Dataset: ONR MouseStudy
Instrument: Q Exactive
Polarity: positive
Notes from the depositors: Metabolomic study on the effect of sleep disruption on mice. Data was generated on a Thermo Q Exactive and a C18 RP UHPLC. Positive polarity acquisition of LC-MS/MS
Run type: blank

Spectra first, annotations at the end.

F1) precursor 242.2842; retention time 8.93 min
85.101; 16.3 C6H13+
86.105; 1.0
184.889; 0.7
242.284; 100.0 C16H36N+ precursor
F2) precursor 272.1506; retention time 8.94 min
81.070; 3.3 C6H9+
84.960; 2.8
124.087; 9.5 C6H10N3+
135.003; 3.4
135.930; 2.3
148.087; 2.8 C8H10N3+
149.071; 2.6 C8H9N2O+
190.098; 2.6 C10H12N3O+ (C4H6N2 lost)
192.911; 4.3
195.138; 9.4
213.114; 3.8 C12H13N4+ (C2H5NO lost)
214.097; 3.4 C12H12N3O+ (C2H6N2 lost)
230.140; 54.5 C12H16N5+ (C2H2O lost)
231.085; 2.9
231.124; 24.1 C12H15N4O+ (C2H3N lost)
231.144; 7.9
232.070; 11.3
272.150; 100.0 C14H18N5O+ precursor
F3) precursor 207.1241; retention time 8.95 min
80.948; 7.9
83.061; 18.2 C4H7N2+
84.045; 5.5 C4H6NO+
84.960; 57.8
102.970; 7.4
115.964; 30.1
124.087; 21.7 C6H10N3+ (C4H5NO lost)
125.986; 13.9
133.975; 6.2
143.997; 18.9
148.087; 30.8 C8H10N3+ (C2H5NO lost)
149.060; 12.8
149.071; 4.6 C8H9N2O+ (C2H6N2 lost)
165.114; 100.0 C8H13N4+ (C2H2O lost)
166.098; 31.3 C8H12N3O+ (C2H3N lost)
166.118; 9.1
190.097; 6.5 C10H12N3O+ (NH3 lost)
207.125; 28.2 C10H15N4O+ precursor
F4) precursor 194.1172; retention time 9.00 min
89.060; 2.9
95.049; 3.1 C6H7O+ (C5H9NO lost)
107.049; 2.7 C7H7O+ (C4H9NO lost)
111.968; 2.4
135.044; 51.6 C8H7O2+ (C3H9N lost)
136.048; 4.5
136.087; 3.9
138.066; 3.0
167.070; 4.3
194.117; 100.0 C11H16NO2+ precursor
F5) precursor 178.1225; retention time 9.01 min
91.054; 12.8 C7H7+ (C4H9NO lost)
119.049; 43.9 C8H7O+ (C3H9N lost)
120.052; 4.2
178.123; 100.0 C11H16NO+ precursor
F6) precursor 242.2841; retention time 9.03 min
85.101; 13.8 C6H13+
90.977; 0.9
131.974; 1.3
159.969; 1.2
177.980; 0.9
184.889; 3.3
242.284; 100.0 C16H36N+ precursor
F7) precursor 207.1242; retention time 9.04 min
80.948; 5.5
83.061; 16.0 C4H7N2+
84.045; 4.6 C4H6NO+
84.960; 27.1
102.970; 5.0
115.964; 34.0
124.087; 24.7 C6H10N3+ (C4H5NO lost)
125.986; 5.0
133.975; 9.1
143.997; 10.0
148.087; 28.5 C8H10N3+ (C2H5NO lost)
149.060; 10.2
149.071; 5.9 C8H9N2O+ (C2H6N2 lost)
165.114; 100.0 C8H13N4+ (C2H2O lost)
166.098; 35.5 C8H12N3O+ (C2H3N lost)
166.119; 7.1
190.098; 5.5 C10H12N3O+ (NH3 lost)
207.124; 32.4 C10H15N4O+ precursor
F8) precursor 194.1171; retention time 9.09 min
89.060; 2.5
95.049; 2.5 C6H7O+ (C5H9NO lost)
107.049; 2.7 C7H7O+ (C4H9NO lost)
111.968; 2.3
135.044; 54.0 C8H7O2+ (C3H9N lost)
136.048; 5.1
136.087; 4.3
138.066; 3.6
152.082; 2.4
167.070; 4.0
176.082; 2.5
194.117; 100.0 C11H16NO2+ precursor
F9) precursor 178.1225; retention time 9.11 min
91.054; 13.5 C7H7+ (C4H9NO lost)
119.049; 46.2 C8H7O+ (C3H9N lost)
120.053; 4.5
178.123; 100.0 C11H16NO+ precursor
F10) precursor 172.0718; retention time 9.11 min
89.071; 13.7 C3H9N2O+ (C3HNO2 lost)
90.903; 4.3
100.112; 27.9
128.143; 5.6
130.061; 100.0 C4H8N3O2+ (C2H2O lost)
131.930; 5.3
149.941; 11.3
F11) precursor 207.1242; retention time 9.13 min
80.948; 5.9
83.061; 15.7 C4H7N2+
84.044; 4.4 C4H6NO+
84.960; 15.4
115.964; 39.4
124.087; 24.9 C6H10N3+ (C4H5NO lost)
133.975; 10.7
143.997; 4.7
148.087; 29.9 C8H10N3+ (C2H5NO lost)
149.060; 11.2
149.071; 6.0 C8H9N2O+ (C2H6N2 lost)
165.114; 100.0 C8H13N4+ (C2H2O lost)
166.098; 33.7 C8H12N3O+ (C2H3N lost)
166.117; 9.2
184.001; 4.9
190.098; 6.1 C10H12N3O+ (NH3 lost)
207.124; 34.9 C10H15N4O+ precursor
F12) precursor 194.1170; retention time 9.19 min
89.060; 3.1
107.049; 3.9 C7H7O+ (C4H9NO lost)
135.044; 51.8 C8H7O2+ (C3H9N lost)
135.066; 2.5
135.091; 2.9
136.048; 5.3
136.087; 5.1
138.066; 3.8
152.082; 4.0
167.070; 3.8
176.082; 2.2
194.117; 100.0 C11H16NO2+ precursor
F13) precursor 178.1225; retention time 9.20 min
91.054; 13.5 C7H7+ (C4H9NO lost)
119.049; 46.4 C8H7O+ (C3H9N lost)
120.052; 3.9
178.123; 100.0 C11H16NO+ precursor
F14) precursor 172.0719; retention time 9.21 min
89.071; 10.7 C3H9N2O+ (C3HNO2 lost)
100.112; 29.7
128.143; 6.3
130.061; 100.0 C4H8N3O2+ (C2H2O lost)
131.930; 4.7
149.941; 11.7
F15) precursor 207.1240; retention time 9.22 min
83.061; 14.8 C4H7N2+
84.960; 5.6
115.964; 40.7
124.087; 22.8 C6H10N3+ (C4H5NO lost)
133.974; 12.0
148.087; 31.5 C8H10N3+ (C2H5NO lost)
149.060; 7.5
149.071; 5.8 C8H9N2O+ (C2H6N2 lost)
165.114; 100.0 C8H13N4+ (C2H2O lost)
166.097; 33.6 C8H12N3O+ (C2H3N lost)
166.117; 9.1
184.002; 5.9
190.097; 5.7 C10H12N3O+ (NH3 lost)
207.124; 35.7 C10H15N4O+ precursor
F16) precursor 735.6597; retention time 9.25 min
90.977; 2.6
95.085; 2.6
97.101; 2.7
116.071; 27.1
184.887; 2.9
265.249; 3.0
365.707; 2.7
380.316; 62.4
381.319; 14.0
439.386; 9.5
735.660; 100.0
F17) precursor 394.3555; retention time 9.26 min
85.101; 20.9 C6H13+
89.060; 100.0
90.977; 7.3
107.070; 7.4 C4H11O3+
133.086; 51.8
151.096; 4.6 C6H15O4+
177.112; 11.2
184.889; 11.6
195.123; 95.1 C8H19O5+
196.126; 10.5
349.295; 4.5 C19H41O5+ (C2H7N lost)
377.326; 19.9 C21H45O5+ (NH3 lost)
F18) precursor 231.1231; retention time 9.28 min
83.061; 23.3 C4H7N2+
90.976; 5.6
107.060; 11.9 C6H7N2+
124.087; 9.7 C6H10N3+
130.025; 13.2
148.087; 41.3 C8H10N3+ (C4H5NO lost)
149.071; 26.4 C8H9N2O+ (C4H6N2 lost)
149.081; 3.9 C7H9N4+ (C5H6O lost)
150.066; 57.8 C7H8N3O+ (C5H7N lost)
162.997; 7.8
165.962; 6.0
172.086; 4.5 C10H10N3+ (C2H5NO lost)
173.031; 12.3
184.889; 14.5
189.114; 17.6 C10H13N4+ (C2H2O lost)
190.097; 22.4 C10H12N3O+ (C2H3N lost)
190.113; 2.9
231.123; 100.0 C12H15N4O+ precursor
F19) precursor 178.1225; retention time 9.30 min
91.054; 13.0 C7H7+ (C4H9NO lost)
119.049; 45.9 C8H7O+ (C3H9N lost)
120.052; 4.4
153.937; 1.8
178.123; 100.0 C11H16NO+ precursor
F20) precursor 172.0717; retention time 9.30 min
89.071; 8.6 C3H9N2O+ (C3HNO2 lost)
100.112; 28.2
128.143; 6.6
130.061; 100.0 C4H8N3O2+ (C2H2O lost)
131.065; 5.2
149.941; 8.9

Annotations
F1 (242.2842): Ion formula C16H36N+; adduct and structure open. Class: Organonitrogen compounds.
F2 (272.1506): Ion formula C14H18N5O+; adduct and structure open. This ion alone may not settle the call.
F3 (207.1241): Ion formula C10H15N4O+; adduct and structure open.
F4 (194.1172): Ion formula C11H16NO2+; adduct and structure open.
F5 (178.1225): Ion formula C11H16NO+; adduct and structure open.
F6 (242.2841): Ion formula C16H36N+; adduct and structure open. Class: Organonitrogen compounds.
F7 (207.1242): Ion formula C10H15N4O+; adduct and structure open.
F8 (194.1171): Ion formula C11H16NO2+; adduct and structure open.
F9 (178.1225): Ion formula C11H16NO+; adduct and structure open.
F10 (172.0718): Likely formula C6H9N3O3 ([M+H]+, ion C6H10N3O3+).
F11 (207.1242): Ion formula C10H15N4O+; adduct and structure open.
F12 (194.1170): Ion formula C11H16NO2+; adduct and structure open.
F13 (178.1225): Ion formula C11H16NO+; adduct and structure open.
F14 (172.0719): Likely formula C6H9N3O3 ([M+H]+, ion C6H10N3O3+).
F15 (207.1240): Ion formula C10H15N4O+; adduct and structure open.
F16 (735.6597): No annotation.
F17 (394.3555): Likely formula C21H44O5 ([M+NH4]+, ion C21H48NO5+). Class: Organooxygen compounds.
Candidates for C21H44O5 [M+NH4]+, with the chance of each: 2-[2-[2-(2-tridecoxyethoxy)ethoxy]ethoxy]ethanol, CCCCCCCCCCCCCOCCOCCOCCOCCO, p=9%; 2-[2-[2-(2-tridecan-7-yloxyethoxy)ethoxy]ethoxy]ethanol, CCCCCCC(CCCCCC)OCCOCCOCCOCCO, p=6%; CCCCCCCCCCCC(C)OCCOCCOCCOCCO (in silico), p=4%; not listed, p=81%
F18 (231.1231): Ion formula C12H15N4O+; adduct and structure open.
F19 (178.1225): Ion formula C11H16NO+; adduct and structure open.
F20 (172.0717): Likely formula C6H9N3O3 ([M+H]+, ion C6H10N3O3+).
